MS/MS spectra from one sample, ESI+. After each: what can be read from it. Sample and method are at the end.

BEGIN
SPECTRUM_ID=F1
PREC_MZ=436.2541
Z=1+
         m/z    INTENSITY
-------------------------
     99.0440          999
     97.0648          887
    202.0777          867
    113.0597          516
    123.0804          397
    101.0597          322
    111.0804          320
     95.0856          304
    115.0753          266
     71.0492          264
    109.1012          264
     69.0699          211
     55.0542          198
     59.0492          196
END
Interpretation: Likely formula C20H34O9 ([M+NH4]+, ion C20H38NO9+). Observed at 8.8 min.
Fragment ions: 55.0542: C4H7+; 59.0492: C3H7O+; 69.0699: C5H9+; 71.0492: C4H7O+; 95.0856: C7H11+; 97.0648: C6H9O+; 99.0440: C5H7O2+; 101.0597: C5H9O2+; 109.1012: C8H13+; 111.0804: C7H11O+; 113.0597: C6H9O2+; 115.0753: C6H11O2+

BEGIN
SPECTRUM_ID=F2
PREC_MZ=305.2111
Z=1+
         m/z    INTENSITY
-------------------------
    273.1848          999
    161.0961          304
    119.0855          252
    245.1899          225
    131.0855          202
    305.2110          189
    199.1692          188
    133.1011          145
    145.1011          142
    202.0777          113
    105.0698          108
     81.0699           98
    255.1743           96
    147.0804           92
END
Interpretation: Ion formula C19H29O3+; adduct and structure open. Observed at 9.0 min.
Fragment ions: 81.0699: C6H9+; 105.0698: C8H9+; 119.0855: C9H11+; 131.0855: C10H11+; 133.1011: C10H13+; 145.1011: C11H13+; 147.0804: C10H11O+; 161.0961: C11H13O+; 199.1692: C12H23O2+; 245.1899: C17H25O+; 255.1743: C18H23O+; 273.1848: C18H25O2+; 305.2110: C19H29O3+ (precursor)

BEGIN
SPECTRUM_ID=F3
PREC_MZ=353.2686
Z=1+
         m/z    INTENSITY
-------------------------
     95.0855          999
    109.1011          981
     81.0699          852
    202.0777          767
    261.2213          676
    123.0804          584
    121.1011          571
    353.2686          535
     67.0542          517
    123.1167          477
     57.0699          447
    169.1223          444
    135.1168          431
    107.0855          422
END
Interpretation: Ion formula C21H37O4+; adduct and structure open. Observed at 9.0 min.
Fragment ions: 57.0699: C4H9+; 67.0542: C5H7+; 81.0699: C6H9+; 95.0855: C7H11+; 107.0855: C8H11+; 109.1011: C8H13+; 135.1168: C10H15+; 169.1223: C10H17O2+; 261.2213: C18H29O+; 353.2686: C21H37O4+ (precursor)

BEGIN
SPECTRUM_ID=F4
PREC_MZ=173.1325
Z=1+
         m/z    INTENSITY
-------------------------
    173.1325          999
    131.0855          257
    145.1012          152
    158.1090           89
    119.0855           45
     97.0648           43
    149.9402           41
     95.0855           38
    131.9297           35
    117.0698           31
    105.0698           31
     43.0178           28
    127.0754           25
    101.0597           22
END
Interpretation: Ion formula C13H17+; adduct and structure open. Observed at 8.8 min.
Fragment ions: 95.0855: C7H11+; 105.0698: C8H9+; 117.0698: C9H9+; 119.0855: C9H11+; 131.0855: C10H11+; 145.1012: C11H13+; 158.1090: C12H14+•; 173.1325: C13H17+ (precursor)

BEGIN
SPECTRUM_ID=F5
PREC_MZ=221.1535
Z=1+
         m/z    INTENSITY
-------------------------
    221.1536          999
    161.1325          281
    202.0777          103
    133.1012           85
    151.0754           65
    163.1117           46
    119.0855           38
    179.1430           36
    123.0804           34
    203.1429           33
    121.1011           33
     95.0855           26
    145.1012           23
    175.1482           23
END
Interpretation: Ion formula C14H21O2+; adduct and structure open. Observed at 9.0 min.
Fragment ions: 95.0855: C7H11+; 119.0855: C9H11+; 133.1012: C10H13+; 145.1012: C11H13+; 151.0754: C9H11O2+; 161.1325: C12H17+; 163.1117: C11H15O+; 175.1482: C13H19+; 179.1430: C12H19O+; 203.1429: C14H19O+; 221.1536: C14H21O2+ (precursor)

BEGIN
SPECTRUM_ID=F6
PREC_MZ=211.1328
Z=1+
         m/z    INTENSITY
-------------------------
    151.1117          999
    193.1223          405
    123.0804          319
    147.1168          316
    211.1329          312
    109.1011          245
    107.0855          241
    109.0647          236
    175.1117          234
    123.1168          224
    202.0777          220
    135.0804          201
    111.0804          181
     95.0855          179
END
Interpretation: Level 3: related to the [M+H]+ ion of Methyl jasmonate, CCC=CCC1C(=O)CCC1CC(=O)OC, with -CH2 (-14.0157 Da). That gives C12H18O3 ([M+H]+). The link is tentative. Observed at 9.0 min.
Fragment ions: 95.0855: C7H11+; 107.0855: C8H11+; 109.0647: C7H9O+; 109.1011: C8H13+; 111.0804: C7H11O+; 135.0804: C9H11O+; 147.1168: C11H15+; 151.1117: C10H15O+; 175.1117: C12H15O+; 193.1223: C12H17O2+; 211.1329: C12H19O3+ (precursor)

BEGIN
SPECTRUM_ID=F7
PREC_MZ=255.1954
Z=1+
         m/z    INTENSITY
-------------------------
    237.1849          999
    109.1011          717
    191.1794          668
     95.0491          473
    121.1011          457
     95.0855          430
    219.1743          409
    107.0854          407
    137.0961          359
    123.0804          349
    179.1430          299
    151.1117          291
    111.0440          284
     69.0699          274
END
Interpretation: Ion formula C15H27O3+; adduct and structure open. Observed at 8.7 min.
Fragment ions: 69.0699: C5H9+; 95.0491: C6H7O+; 95.0855: C7H11+; 107.0854: C8H11+; 109.1011: C8H13+; 111.0440: C6H7O2+; 151.1117: C10H15O+; 179.1430: C12H19O+; 191.1794: C14H23+; 219.1743: C15H23O+; 237.1849: C15H25O2+

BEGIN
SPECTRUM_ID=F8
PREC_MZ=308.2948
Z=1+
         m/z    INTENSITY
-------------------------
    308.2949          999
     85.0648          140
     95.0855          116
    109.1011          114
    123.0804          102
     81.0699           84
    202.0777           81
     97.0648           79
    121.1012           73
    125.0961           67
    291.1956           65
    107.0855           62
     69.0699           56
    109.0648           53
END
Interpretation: Best ion formula, uncertain: C20H38NO+. Observed at 8.9 min.
Fragment ions: 69.0699: C5H9+; 81.0699: C6H9+; 85.0648: C5H9O+; 95.0855: C7H11+; 97.0648: C6H9O+; 107.0855: C8H11+; 109.0648: C7H9O+; 109.1011: C8H13+; 308.2949: C20H38NO+ (precursor)

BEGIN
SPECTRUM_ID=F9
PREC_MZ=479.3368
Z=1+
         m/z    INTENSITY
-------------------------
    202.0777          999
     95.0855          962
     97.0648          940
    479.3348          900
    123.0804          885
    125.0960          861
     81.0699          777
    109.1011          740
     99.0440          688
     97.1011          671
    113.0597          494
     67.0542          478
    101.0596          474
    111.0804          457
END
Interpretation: Ion formula C28H47O6+; adduct and structure open. Observed at 8.9 min.
Fragment ions: 67.0542: C5H7+; 81.0699: C6H9+; 95.0855: C7H11+; 97.0648: C6H9O+; 97.1011: C7H13+; 99.0440: C5H7O2+; 101.0596: C5H9O2+; 109.1011: C8H13+; 111.0804: C7H11O+; 113.0597: C6H9O2+; 479.3348: C28H47O6+ (precursor)

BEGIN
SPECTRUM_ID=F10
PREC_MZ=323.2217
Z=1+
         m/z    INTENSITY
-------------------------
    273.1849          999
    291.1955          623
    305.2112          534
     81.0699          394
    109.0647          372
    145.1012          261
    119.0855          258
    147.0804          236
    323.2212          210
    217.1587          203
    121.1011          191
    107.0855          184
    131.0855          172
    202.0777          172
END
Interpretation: Ion formula C19H31O4+; adduct and structure open. Observed at 8.9 min.
Fragment ions: 81.0699: C6H9+; 107.0855: C8H11+; 109.0647: C7H9O+; 119.0855: C9H11+; 131.0855: C10H11+; 145.1012: C11H13+; 147.0804: C10H11O+; 217.1587: C15H21O+; 273.1849: C18H25O2+; 291.1955: C18H27O3+; 305.2112: C19H29O3+; 323.2212: C19H31O4+ (precursor)

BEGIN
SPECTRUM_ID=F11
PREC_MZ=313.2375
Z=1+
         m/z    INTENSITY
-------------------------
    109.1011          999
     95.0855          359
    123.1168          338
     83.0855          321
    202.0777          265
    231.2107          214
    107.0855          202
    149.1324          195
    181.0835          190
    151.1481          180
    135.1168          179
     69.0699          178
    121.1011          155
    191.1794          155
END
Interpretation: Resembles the [M+H]+ spectrum of Nephrosteranic acid (CCCCCCCCCCCC1OC(=O)C(C)C1C(=O)O, m/z 299.2217); the precursor differs by +CH2. Formula C18H32O4, [M+H]+. The link is tentative. Observed at 9.0 min.
Fragment ions: 69.0699: C5H9+; 83.0855: C6H11+; 95.0855: C7H11+; 107.0855: C8H11+; 109.1011: C8H13+; 135.1168: C10H15+; 149.1324: C11H17+; 151.1481: C11H19+; 191.1794: C14H23+; 231.2107: C17H27+

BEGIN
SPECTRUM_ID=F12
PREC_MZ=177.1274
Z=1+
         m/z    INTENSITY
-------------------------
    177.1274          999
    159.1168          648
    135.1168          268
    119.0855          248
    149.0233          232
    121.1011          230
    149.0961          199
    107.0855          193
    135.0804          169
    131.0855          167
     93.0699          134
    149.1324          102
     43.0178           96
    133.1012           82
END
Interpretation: Ion formula C12H17O+; adduct and structure open. Observed at 8.8 min.
Fragment ions: 43.0178: C2H3O+; 93.0699: C7H9+; 107.0855: C8H11+; 119.0855: C9H11+; 131.0855: C10H11+; 133.1012: C10H13+; 135.0804: C9H11O+; 135.1168: C10H15+; 149.0961: C10H13O+; 149.1324: C11H17+; 159.1168: C12H15+; 177.1274: C12H17O+ (precursor)

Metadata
Source given for the study: environmental samples
Study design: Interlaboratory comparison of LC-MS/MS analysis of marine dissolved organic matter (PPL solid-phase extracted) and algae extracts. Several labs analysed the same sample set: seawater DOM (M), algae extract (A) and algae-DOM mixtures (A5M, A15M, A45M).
Method: laboratory 19
Extract: PPL solid-phase extraction
Material: algae extract
Dataset: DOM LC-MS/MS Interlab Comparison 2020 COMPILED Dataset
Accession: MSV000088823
